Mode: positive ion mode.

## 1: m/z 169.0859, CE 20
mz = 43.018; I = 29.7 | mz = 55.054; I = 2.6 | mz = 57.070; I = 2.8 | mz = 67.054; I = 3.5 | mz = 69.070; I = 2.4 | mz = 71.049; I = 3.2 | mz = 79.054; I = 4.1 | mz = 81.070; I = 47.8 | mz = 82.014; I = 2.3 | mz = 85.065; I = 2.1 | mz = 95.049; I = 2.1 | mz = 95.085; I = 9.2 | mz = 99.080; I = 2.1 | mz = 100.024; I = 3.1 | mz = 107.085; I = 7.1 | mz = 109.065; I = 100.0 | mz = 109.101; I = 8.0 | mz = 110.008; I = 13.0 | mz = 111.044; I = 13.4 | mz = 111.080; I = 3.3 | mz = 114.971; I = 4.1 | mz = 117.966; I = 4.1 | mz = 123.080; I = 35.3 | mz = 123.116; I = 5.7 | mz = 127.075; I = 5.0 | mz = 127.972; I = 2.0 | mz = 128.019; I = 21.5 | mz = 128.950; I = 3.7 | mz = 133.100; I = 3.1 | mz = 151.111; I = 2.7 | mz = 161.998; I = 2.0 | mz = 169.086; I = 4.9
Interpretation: C9H13O3+; most likely C9H12O3 as [M+H]+. No structure assigned. Confidence 0.82. Retention time: 15 s.
Peaks:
  43.018 C2H3O+
  79.054 C6H7+ (loss of C3H6O3)
  81.070 C6H9+ (loss of C3H4O3)
  95.085 C7H11+ (loss of C2H2O3)
  107.085 C8H11+ (loss of CH2O3)
  109.065 C7H9O+ (loss of C2H4O2)
  111.044 C6H7O2+ (loss of C3H6O)
  123.080 C8H11O+ (loss of CH2O2)
  127.075 C7H11O2+ (loss of C2H2O)
  169.086 C9H13O3+ (precursor)
Possible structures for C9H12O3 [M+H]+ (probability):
  3-methyl-2-(3-oxobutyl)-2H-furan-5-one, CC(=O)CCC1OC(=O)C=C1C: 0.27
  3,5-dimethyl-5-(2-oxopropyl)furan-2-one, CC(=O)CC1(C)C=C(C)C(=O)O1: 0.14
  CC(=O)CCC1=C(C)COC1=O (in silico): 0.05
  other: 0.54

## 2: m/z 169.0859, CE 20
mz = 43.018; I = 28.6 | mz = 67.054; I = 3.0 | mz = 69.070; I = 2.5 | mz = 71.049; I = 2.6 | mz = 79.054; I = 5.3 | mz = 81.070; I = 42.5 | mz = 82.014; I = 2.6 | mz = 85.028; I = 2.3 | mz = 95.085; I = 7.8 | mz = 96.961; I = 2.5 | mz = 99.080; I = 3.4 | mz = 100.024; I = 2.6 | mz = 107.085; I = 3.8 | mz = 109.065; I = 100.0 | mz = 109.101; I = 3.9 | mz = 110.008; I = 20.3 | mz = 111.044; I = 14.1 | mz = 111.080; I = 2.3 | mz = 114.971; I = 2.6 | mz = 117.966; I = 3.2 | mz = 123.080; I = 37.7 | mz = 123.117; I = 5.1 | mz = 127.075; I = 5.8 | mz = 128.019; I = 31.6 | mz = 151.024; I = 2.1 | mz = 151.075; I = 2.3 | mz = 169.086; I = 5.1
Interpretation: C9H13O3+; most likely C9H12O3 as [M+H]+. No structure assigned. Confidence 0.82. Retention time: 35 s.
Peaks:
  43.018 C2H3O+
  79.054 C6H7+ (loss of C3H6O3)
  81.070 C6H9+ (loss of C3H4O3)
  95.085 C7H11+ (loss of C2H2O3)
  109.065 C7H9O+ (loss of C2H4O2)
  111.044 C6H7O2+ (loss of C3H6O)
  123.080 C8H11O+ (loss of CH2O2)
  127.075 C7H11O2+ (loss of C2H2O)
  169.086 C9H13O3+ (precursor)
Possible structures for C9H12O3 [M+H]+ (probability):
  3-methyl-2-(3-oxobutyl)-2H-furan-5-one, CC(=O)CCC1OC(=O)C=C1C: 0.27
  3,5-dimethyl-5-(2-oxopropyl)furan-2-one, CC(=O)CC1(C)C=C(C)C(=O)O1: 0.14
  CC(=O)CCC1=C(C)COC1=O (in silico): 0.05
  other: 0.54

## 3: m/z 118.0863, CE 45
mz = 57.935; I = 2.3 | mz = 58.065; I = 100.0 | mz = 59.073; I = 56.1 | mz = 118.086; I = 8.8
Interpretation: Composition C5H12NO2+; not identified further. Class: Carboxylic acids and derivatives. Confidence 1.00. Retention time: 48 s.
Peaks:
  58.065 C3H8N+ (loss of C2H4O2)
  118.086 C5H12NO2+ (precursor)

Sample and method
Sample origin: Homo sapiens
Instrument: Thermo Orbitrap Fusion Lumos Tribrid
Health: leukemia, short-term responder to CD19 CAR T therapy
Method: reversed-phase positive mode
Treatment: rapamycin (mTOR inhibitor)
Material: CAR-T cells
Sample metadata: outcome: Short term responders
Study: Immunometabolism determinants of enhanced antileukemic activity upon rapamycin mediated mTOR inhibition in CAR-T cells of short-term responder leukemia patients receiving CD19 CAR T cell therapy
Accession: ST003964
